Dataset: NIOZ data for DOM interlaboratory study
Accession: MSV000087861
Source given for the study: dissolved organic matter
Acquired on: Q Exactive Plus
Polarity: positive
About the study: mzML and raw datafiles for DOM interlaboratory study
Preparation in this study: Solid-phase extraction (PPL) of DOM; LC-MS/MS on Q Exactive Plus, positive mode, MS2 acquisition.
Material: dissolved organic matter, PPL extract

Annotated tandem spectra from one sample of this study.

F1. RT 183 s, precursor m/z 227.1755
peak_list = [(100.1125, 100, "C6H14N+"), (227.1754, 43, "C12H23N2O2+ (precursor)"), (209.1649, 27, "C12H21N2O+ loss of H2O"), (194.9683, 7), (167.0701, 5), (83.0860, 5, "C6H11+"), (55.0550, 3), (70.0658, 3), (111.0444, 2), (86.0969, 2), (107.0860, 2), (149.0598, 2)]
Result: Ion formula C12H23N2O2+; adduct and structure open.

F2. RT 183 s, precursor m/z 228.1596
peak_list = [(228.1593, 100, "C12H22NO3+ (precursor)"), (136.1122, 34, "C9H14N+ loss of C3H8O3"), (154.1227, 27, "C9H16NO+ loss of C3H6O2"), (210.1491, 23, "C12H20NO2+ loss of H2O"), (119.0858, 17, "C9H11+"), (133.1013, 14, "C10H13+ loss of C2H9NO3"), (156.1021, 6, "C8H14NO2+ loss of C4H8O"), (210.1837, 4), (178.1227, 4, "C11H16NO+ loss of CH6O2"), (122.0967, 4, "C8H12N+"), (100.1125, 3, "C6H14N+"), (93.0703, 3, "C7H9+"), (182.1177, 3, "C10H16NO2+ loss of C2H6O"), (101.1159, 3), (105.0703, 3, "C8H9+"), (102.0554, 3, "C4H8NO2+"), (210.1159, 3), (161.0962, 3, "C11H13O+ loss of CH9NO2"), (91.0547, 3, "C7H7+"), (95.0861, 2, "C7H11+"), (82.0656, 2, "C5H8N+"), (192.1749, 2), (124.0760, 2, "C7H10NO+"), (94.0656, 2, "C6H8N+"), (168.1018, 2, "C9H14NO2+ loss of C3H8O"), (128.0710, 2, "C6H10NO2+"), (142.0866, 2, "C7H12NO2+ loss of C5H10O"), (107.0859, 2, "C8H11+"), (154.0876, 2, "C8H12NO2+ loss of C4H10O"), (140.1071, 2, "C8H14NO+ loss of C4H8O2"), (196.0585, 2), (140.0707, 1, "C7H10NO2+ loss of C5H12O"), (168.0649, 1), (137.0961, 1), (109.1014, 1), (125.0962, 1)]
Result: C12H22NO3+; most likely C12H21NO3 as [M+H]+. No structure assigned.

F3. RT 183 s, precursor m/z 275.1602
peak_list = [(176.0919, 100, "C7H14NO4+ loss of C5H9NO"), (72.0814, 52, "C4H10N+"), (144.0657, 33, "C6H10NO3+"), (116.0709, 21, "C5H10NO2+"), (84.0449, 10, "C4H6NO+"), (158.0815, 8, "C7H12NO3+"), (257.1279, 6), (159.0656, 6, "C7H11O4+"), (275.1631, 3, "C12H23N2O5+ (precursor)"), (215.1388, 3), (55.0550, 3)]
Result: C12H23N2O5+; most likely C12H22N2O5 as [M+H]+. No structure assigned. Class: Carboxylic acids and derivatives.

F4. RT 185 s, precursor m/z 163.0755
peak_list = [(121.0651, 100, "C8H9O+ loss of C2H2O"), (140.0299, 66), (135.0806, 46, "C9H11O+ loss of CO"), (163.0745, 45, "C10H11O2+ (precursor)"), (103.0546, 33, "C8H7+ loss of C2H4O2"), (135.0444, 24, "C8H7O2+ loss of C2H4"), (139.9823, 23), (133.0285, 19, "C8H5O2+ loss of C2H6"), (105.0339, 18, "C7H5O+ loss of C3H6O"), (107.0859, 16, "C8H11+ loss of C2O2"), (79.0548, 13, "C6H7+ loss of C4H4O2"), (117.0702, 12, "C9H9+ loss of CH2O2"), (91.0547, 10, "C7H7+ loss of C3H4O2"), (116.9665, 10), (131.0493, 10, "C9H7O+ loss of CH4O"), (93.0704, 10, "C7H9+ loss of C3H2O2"), (145.0650, 8, "C10H9O+ loss of H2O"), (131.0163, 8), (107.0495, 8, "C7H7O+ loss of C3H4O"), (105.0701, 7, "C8H9+ loss of C2H2O2"), (95.0496, 7, "C6H7O+ loss of C4H4O"), (121.1014, 6), (145.1014, 6), (119.0858, 4, "C9H11+ loss of CO2"), (122.0193, 4), (138.0343, 3), (135.1168, 3), (71.0506, 2), (56.9664, 2), (85.0289, 2), (69.0350, 2), (95.0861, 2)]
Result: Ion formula C10H11O2+; adduct and structure open.

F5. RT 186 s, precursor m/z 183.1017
peak_list = [(99.0445, 100, "C5H7O2+ loss of C5H8O"), (183.1016, 47, "C10H15O3+ (precursor)"), (123.0807, 43, "C8H11O+ loss of C2H4O2"), (125.0599, 43, "C7H9O2+ loss of C3H6O"), (165.0911, 36, "C10H13O2+ loss of H2O"), (137.0962, 30, "C9H13O+ loss of CH2O2"), (155.1067, 27, "C9H15O2+ loss of CO"), (131.9744, 26), (95.0860, 22, "C7H11+ loss of C3H4O3"), (127.0755, 19, "C7H11O2+ loss of C3H4O"), (93.0704, 15, "C7H9+ loss of C3H6O3"), (113.9640, 15), (97.0652, 14, "C6H9O+ loss of C4H6O2"), (147.0805, 13, "C10H11O+ loss of 2 H2O"), (71.0498, 12, "C4H7O+"), (81.0704, 12, "C6H9+"), (141.0911, 11, "C8H13O2+ loss of C2H2O"), (119.0858, 11, "C9H11+ loss of CH2O2 + H2O"), (109.1015, 11, "C8H13+ loss of C2H2O3"), (109.0651, 10, "C7H9O+ loss of C3H6O2"), (159.9692, 10), (127.0580, 9), (95.0496, 9, "C6H7O+ loss of C4H8O2"), (87.0268, 7), (123.0445, 6, "C7H7O2+ loss of C3H8O"), (67.0549, 5, "C5H7+"), (83.0497, 4), (105.0703, 4), (101.0602, 4), (151.0396, 3), (137.0600, 3), (55.0550, 3), (124.0759, 3), (79.0548, 3), (72.9377, 3), (85.0653, 3)]
Result: C10H15O3+; most likely C10H14O3 as [M+H]+. No structure assigned.

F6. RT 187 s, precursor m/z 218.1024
peak_list = [(144.0656, 100, "C6H10NO3+ loss of C3H6O2"), (116.0709, 34, "C5H10NO2+"), (84.0449, 27, "C4H6NO+"), (98.0604, 19, "C5H8NO+"), (158.0812, 19, "C7H12NO3+ loss of C2H4O2"), (176.0918, 10, "C7H14NO4+ loss of C2H2O"), (186.0762, 5, "C8H12NO4+ loss of CH4O"), (172.1333, 5), (126.0552, 5, "C6H8NO2+ loss of C3H8O3"), (183.1016, 5), (140.1071, 3), (158.1172, 2), (159.0654, 2)]
Result: C9H16NO5+; most likely C9H15NO5 as [M+H]+. No structure assigned. Class: Carboxylic acids and derivatives.
Ranked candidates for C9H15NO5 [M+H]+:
- dimethyl (2S)-2-acetamidopentanedioate, COC(=O)CCC(NC(C)=O)C(=O)OC (0.17)
- 2-(propanoylamino)hexanedioic acid, CCC(=O)NC(CCCC(=O)O)C(=O)O (in silico) (0.05)
- none of these (0.78)

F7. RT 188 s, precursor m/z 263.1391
peak_list = [(263.1393, 100, "C14H19N2O3+ (precursor)"), (245.1286, 36, "C14H17N2O2+ loss of H2O"), (245.0572, 6), (231.1137, 5, "C13H15N2O2+ loss of CH4O"), (203.0839, 4), (231.0791, 2), (213.1027, 2, "C13H13N2O+ loss of CH6O2"), (203.1184, 2, "C12H15N2O+ loss of C2H4O2"), (245.0892, 2), (246.1116, 2), (175.0745, 2), (86.0970, 2, "C5H12N+"), (219.0768, 2, "C11H11N2O3+ loss of C3H8"), (217.0865, 1, "C13H13O3+ loss of CH6N2"), (218.1181, 1), (217.1342, 1), (158.0963, 1), (216.1021, 1), (189.0906, 1), (161.0596, 1), (95.0859, 1), (171.0799, 1), (105.0702, 1), (235.1087, 1), (145.1014, 1), (157.0999, 1), (159.0804, 1), (175.1117, 1), (230.1053, 1), (189.1033, 1), (161.0960, 1), (119.0856, 1), (173.0965, 1), (121.0647, 1), (199.1116, 1), (83.0498, 1)]
Result: Ion formula C14H19N2O3+; adduct and structure open.

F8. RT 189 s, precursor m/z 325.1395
peak_list = [(136.0759, 100, "C8H10NO+"), (179.0704, 65, "C10H11O3+"), (196.0970, 59, "C10H14NO3+"), (137.0598, 30, "C8H9O2+"), (153.1024, 25), (278.1387, 25), (84.0449, 16, "C4H6NO+"), (325.1392, 16, "C15H21N2O6+ (precursor)"), (147.0443, 11, "C9H7O2+"), (218.1180, 9), (155.0704, 9), (250.1437, 8), (308.1136, 8, "C15H18NO6+ loss of NH3"), (202.0864, 8, "C12H12NO2+"), (119.0494, 8, "C8H7O+"), (130.0501, 7, "C5H8NO3+"), (307.1655, 5), (124.0761, 5), (247.1442, 5), (262.1074, 3, "C14H16NO4+ loss of CH5NO2"), (307.1280, 3), (230.1180, 3), (293.1127, 3), (190.1226, 3), (173.0968, 3), (248.0918, 2, "C13H14NO4+ loss of C2H7NO2"), (108.0810, 2), (234.1121, 2), (290.1388, 2)]
Result: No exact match. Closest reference: Glutamyltyrosine, NC(CCC(=O)NC(Cc1ccc(O)cc1)C(=O)O)C(=O)O ([M+H]+ 311.1238), shifted by +14.0157 (+CH2). (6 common, 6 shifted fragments) Ion C15H21N2O6+, neutral C15H20N2O6. The link is tentative.

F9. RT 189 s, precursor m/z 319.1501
peak_list = [(98.0605, 100, "C5H8NO+"), (301.1399, 97, "C13H21N2O6+ loss of H2O"), (144.0657, 49, "C6H10NO3+"), (84.0450, 45, "C4H6NO+"), (241.1183, 34, "C11H17N2O4+ loss of C2H6O3"), (116.0710, 28, "C5H10NO2+"), (255.0979, 26, "C11H15N2O5+ loss of C2H8O2"), (269.1137, 21, "C12H17N2O5+ loss of CH6O2"), (176.0919, 20, "C7H14NO4+"), (195.0767, 12), (227.1030, 8, "C10H15N2O4+ loss of C3H8O3"), (287.1255, 7, "C12H19N2O6+ loss of CH4O"), (158.0813, 6, "C7H12NO3+"), (167.0818, 5, "C8H11N2O2+"), (70.0659, 3), (56.0503, 3), (126.0551, 3), (159.0652, 3), (273.1167, 2), (291.1339, 2), (85.0291, 2)]
Result: C13H23N2O7+; most likely C13H22N2O7 as [M+H]+. No structure assigned. Class: Carboxylic acids and derivatives.
Ranked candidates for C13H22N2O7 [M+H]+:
- COC(=O)CCC(N)C(=O)NC(CCC(=O)OC)C(=O)OC (0.27)
- COC(=O)CCC(NC(=O)CCC(N)C(=O)OC)C(=O)OC (0.06)
- none of these (0.67)

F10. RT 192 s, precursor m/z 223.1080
peak_list = [(136.0759, 100, "C8H10NO+ loss of C3H5NO2"), (113.0237, 51, "C5H5O3+"), (146.0602, 46, "C9H8NO+ loss of C2H7NO2"), (94.0656, 38, "C6H8N+"), (174.0552, 35, "C10H8NO2+ loss of CH7NO"), (102.0554, 29, "C4H8NO2+"), (206.0813, 28, "C11H12NO3+ loss of NH3"), (223.1115, 28), (88.0399, 24, "C3H6NO2+"), (118.0654, 19, "C8H8N+"), (86.0970, 16, "C5H12N+"), (120.0447, 16, "C7H6NO+"), (164.0708, 15, "C9H10NO2+ loss of C2H5NO"), (163.0871, 12, "C9H11N2O+ loss of C2H4O2"), (199.9969, 11), (70.0658, 10, "C4H8N+"), (163.0753, 10, "C10H11O2+ loss of CH4N2O"), (135.0807, 10, "C9H11O+ loss of C2H4N2O2"), (205.1362, 10), (84.0449, 9, "C4H6NO+"), (205.0852, 8), (177.0902, 8), (163.0390, 8, "C9H7O3+ loss of C2H8N2"), (149.0600, 8, "C9H9O2+ loss of C2H6N2O"), (191.0820, 7, "C10H11N2O2+ loss of CH4O"), (176.9809, 7), (177.1400, 7), (107.0859, 7, "C8H11+"), (121.0651, 7, "C8H9O+"), (149.0962, 6, "C10H13O+ loss of CH2N2O2"), (93.0703, 6, "C7H9+"), (69.0706, 6, "C5H9+"), (95.0497, 5, "C6H7O+"), (178.0868, 5, "C10H12NO2+ loss of CH3NO"), (163.1107, 5), (117.0548, 5, "C5H9O3+")]
Result: C11H15N2O3+; most likely C11H14N2O3 as [M+H]+. No structure assigned. Class: Organooxygen compounds.
Ranked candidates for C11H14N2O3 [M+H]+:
- methyl 2-amino-4-(2-aminophenyl)-4-oxobutanoate, COC(=O)C(N)CC(=O)c1ccccc1N (in silico) (0.22)
- none of these (0.78)

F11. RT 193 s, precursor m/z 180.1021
peak_list = [(120.0810, 100, "C8H10N+ loss of C2H4O2"), (180.1019, 43, "C10H14NO2+ (precursor)"), (162.1278, 16), (121.0650, 4, "C8H9O+ loss of C2H5NO"), (162.0548, 3), (162.0909, 3), (152.0705, 3)]
Result: Ion formula C10H14NO2+; adduct and structure open.

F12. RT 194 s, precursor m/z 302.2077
peak_list = [(86.0970, 100, "C5H12N+"), (185.1651, 74, "C10H21N2O+"), (72.0815, 72, "C4H10N+"), (228.1232, 62, "C11H18NO4+ loss of C3H10N2"), (213.1602, 25, "C11H21N2O2+ loss of C3H7NO2"), (154.0863, 13, "C8H12NO2+"), (84.0814, 13, "C5H10N+"), (70.0658, 12, "C4H8N+"), (168.0656, 11), (84.0450, 9, "C4H6NO+"), (58.0660, 9, "C3H8N+"), (224.0911, 9), (170.0812, 9, "C8H12NO3+"), (102.0555, 8, "C4H8NO2+"), (98.0604, 8, "C5H8NO+"), (203.1392, 8, "C9H19N2O3+ loss of C5H9NO"), (210.0759, 7), (228.1567, 7), (142.0864, 7, "C7H12NO2+"), (189.1234, 7, "C8H17N2O3+"), (129.1024, 7, "C6H13N2O+"), (116.0709, 7, "C5H10NO2+"), (196.0973, 6), (256.1561, 6, "C13H22NO4+ loss of CH6N2"), (130.0864, 6, "C6H12NO2+"), (95.0131, 6, "C5H3O2+"), (150.0549, 6, "C8H8NO2+"), (60.0452, 6, "C2H6NO+"), (128.0712, 5, "C6H10NO2+"), (113.0599, 5, "C6H9O2+"), (242.1013, 5), (138.0917, 5, "C8H12NO+"), (112.0758, 5, "C6H10NO+"), (200.1288, 5, "C10H18NO3+"), (182.0811, 5), (238.1078, 5)]
Result: C14H28N3O4+; most likely C14H27N3O4 as [M+H]+. No structure assigned.
Ranked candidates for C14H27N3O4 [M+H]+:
- Leu-Val-Ala, CC(C)CC(N)C(=O)NC(C(=O)NC(C)C(=O)O)C(C)C (0.05)
- Val-Leu-Ala, CC(C)CC(NC(=O)C(N)C(C)C)C(=O)NC(C)C(=O)O (0.04)
- Ile-Val-Ala, CCC(C)C(N)C(=O)NC(C(=O)NC(C)C(=O)O)C(C)C (0.03)
- none of these (0.88)

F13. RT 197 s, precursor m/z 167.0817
peak_list = [(135.0554, 100, "C7H7N2O+ loss of CH4O"), (84.9602, 29), (107.0607, 22, "C6H7N2+ loss of C2H4O2"), (167.0819, 10, "C8H11N2O2+ (precursor)"), (102.9707, 7), (108.0686, 6), (121.1014, 4), (107.0858, 3), (108.0447, 3), (80.0501, 3), (120.9812, 3), (153.0658, 3), (93.0703, 3), (149.0962, 3), (121.0651, 2)]
Result: C8H11N2O2+; most likely C8H10N2O2 as [M+H]+. No structure assigned.

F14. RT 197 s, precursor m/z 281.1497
peak_list = [(281.1504, 100, "C14H21N2O4+ (precursor)"), (120.0811, 81, "C8H10N+"), (134.0814, 33, "C5H12NO3+"), (263.1392, 20, "C14H19N2O3+ loss of H2O"), (249.1238, 14, "C13H17N2O3+ loss of CH4O"), (116.0710, 9, "C5H10NO2+"), (264.1228, 7), (144.0656, 7, "C6H10NO3+"), (263.1047, 7), (249.0911, 5), (74.0607, 5, "C3H8NO+"), (221.1315, 5), (217.0868, 5, "C13H13O3+ loss of CH8N2O"), (185.0627, 4), (236.1267, 4), (86.0970, 4, "C5H12N+"), (124.0761, 4, "C7H10NO+"), (175.0744, 4), (147.0808, 3, "C10H11O+"), (205.1342, 3, "C12H17N2O+ loss of C2H4O3"), (189.0890, 3), (70.0659, 3), (235.1470, 3), (163.0751, 3), (176.1065, 3), (119.0862, 3), (204.1020, 3), (105.0704, 3), (231.1130, 3), (149.0964, 3), (232.0970, 3), (221.0949, 3), (138.0916, 3), (235.0970, 3), (126.0915, 2), (161.0600, 2)]
Result: C14H21N2O4+; most likely C14H20N2O4 as [M+H]+. No structure assigned. Class: Carboxylic acids and derivatives.

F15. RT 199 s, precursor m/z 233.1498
peak_list = [(146.1177, 100, "C7H16NO2+ loss of C3H5NO2"), (86.0970, 68, "C5H12N+"), (173.1287, 43, "C8H17N2O2+ loss of C2H4O2"), (60.0452, 36, "C2H6NO+"), (70.0294, 4, "C3H4NO+"), (87.0559, 4, "C3H7N2O+"), (201.1232, 4), (173.0968, 3), (215.1405, 3), (215.1185, 2), (128.1074, 2), (155.1178, 2), (145.0659, 2)]
Result: C10H21N2O4+; most likely C10H20N2O4 as [M+H]+. No structure assigned. Class: Carboxylic acids and derivatives.
Ranked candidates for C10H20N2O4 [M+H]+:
- CCC(C)C(NC(=O)C(N)CO)C(=O)OC (in silico) (0.12)
- none of these (0.88)

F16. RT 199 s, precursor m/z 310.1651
peak_list = [(310.1649, 100, "C16H24NO5+ (precursor)"), (88.0399, 14, "C3H6NO2+"), (250.1440, 14, "C14H20NO3+ loss of C2H4O2"), (192.1021, 9, "C11H14NO2+"), (292.1189, 5), (160.0757, 4, "C10H10NO+"), (268.1543, 4, "C14H22NO4+ loss of C2H2O"), (165.0913, 4, "C10H13O2+"), (190.1230, 4, "C12H16NO+"), (278.1029, 4), (132.0810, 4, "C9H10N+"), (232.1339, 3, "C14H18NO2+ loss of C2H6O3"), (208.1332, 3, "C12H18NO2+"), (149.0964, 3, "C10H13O+"), (292.1553, 3, "C16H22NO4+ loss of H2O"), (218.1167, 3), (252.1228, 3), (264.1228, 3), (236.1281, 2, "C13H18NO3+ loss of C3H6O2"), (172.1119, 2, "C12H14N+"), (232.0958, 2), (111.0810, 2, "C7H11O+"), (191.1065, 2, "C12H15O2+"), (218.0813, 2), (260.0923, 2), (246.1139, 2, "C14H16NO3+ loss of C2H8O2"), (292.1914, 2), (80.0501, 2, "C5H6N+"), (140.0708, 2, "C7H10NO2+"), (72.0815, 2, "C4H10N+"), (204.1014, 1), (274.1075, 1), (278.0674, 1), (176.1064, 1), (70.0658, 1, "C4H8N+"), (84.0816, 1, "C5H10N+")]
Result: Ion formula C16H24NO5+; adduct and structure open.

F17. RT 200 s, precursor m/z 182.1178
peak_list = [(182.1177, 100, "C10H16NO2+ (precursor)"), (164.1072, 59, "C10H14NO+ loss of H2O"), (137.0963, 25, "C9H13O+ loss of CH3NO"), (121.1015, 20, "C9H13+ loss of CH3NO2"), (108.0448, 10, "C6H6NO+ loss of C4H10O"), (138.0915, 9, "C8H12NO+ loss of C2H4O"), (109.1016, 8, "C8H13+ loss of C2H3NO2"), (150.0553, 7), (135.0806, 7, "C9H11O+ loss of CH5NO"), (122.0605, 6, "C7H8NO+ loss of C3H8O"), (154.1226, 4, "C9H16NO+ loss of CO"), (136.1122, 4, "C9H14N+ loss of CH2O2"), (154.0863, 4, "C8H12NO2+ loss of C2H4"), (93.0704, 4, "C7H9+ loss of C3H7NO2"), (164.0704, 4), (140.0705, 4, "C7H10NO2+ loss of C3H6"), (139.1119, 4, "C9H15O+ loss of HNCO"), (112.0761, 3, "C6H10NO+ loss of C4H6O"), (119.0859, 3, "C9H11+ loss of CH5NO2"), (95.0860, 3, "C7H11+ loss of C3H5NO2"), (136.0757, 3, "C8H10NO+ loss of C2H6O"), (122.0966, 3, "C8H12N+ loss of C2H4O2"), (164.0164, 3), (126.0552, 3, "C6H8NO2+ loss of C4H8"), (124.0759, 3, "C7H10NO+ loss of C3H6O"), (94.0657, 2, "C6H8N+ loss of C4H8O2"), (81.0705, 2), (80.0501, 2), (98.0605, 2), (150.0913, 2), (67.0550, 2), (108.0812, 2), (107.0496, 2), (165.0908, 2), (176.9810, 2), (107.0861, 2)]
Result: Ion formula C10H16NO2+; adduct and structure open.

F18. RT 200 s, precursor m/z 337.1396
peak_list = [(337.1390, 100, "C16H21N2O6+ (precursor)"), (305.1136, 27, "C15H17N2O5+ loss of CH4O"), (319.1284, 24), (287.1035, 22, "C15H15N2O4+ loss of CH6O2"), (291.1324, 9), (277.1174, 9), (319.1657, 7), (261.1239, 6, "C14H17N2O3+ loss of C2H4O3"), (263.1018, 5), (259.1061, 5, "C11H17NO6+•"), (292.1161, 5), (320.1128, 4), (305.1493, 4), (86.0968, 4, "C5H12N+"), (301.1140, 4), (273.1174, 3), (70.0658, 3, "C4H8N+"), (138.0918, 3, "C8H12NO+"), (189.0893, 3), (287.1382, 3), (173.0964, 3, "C12H13O+"), (72.0813, 3, "C4H10N+"), (161.0961, 3, "C11H13O+"), (201.0912, 3, "C13H13O2+"), (124.0759, 3, "C7H10NO+"), (319.0880, 3), (84.0814, 3, "C5H10N+"), (220.0972, 3, "C12H14NO3+"), (159.0804, 3, "C11H11O+"), (182.0811, 3, "C9H12NO3+"), (231.1024, 3, "C14H15O3+"), (175.0754, 3, "C11H11O2+"), (260.0918, 3, "C14H14NO4+ loss of C2H7NO2"), (246.1119, 2), (273.0837, 2), (291.0926, 2)]
Result: Ion formula C16H21N2O6+; adduct and structure open.
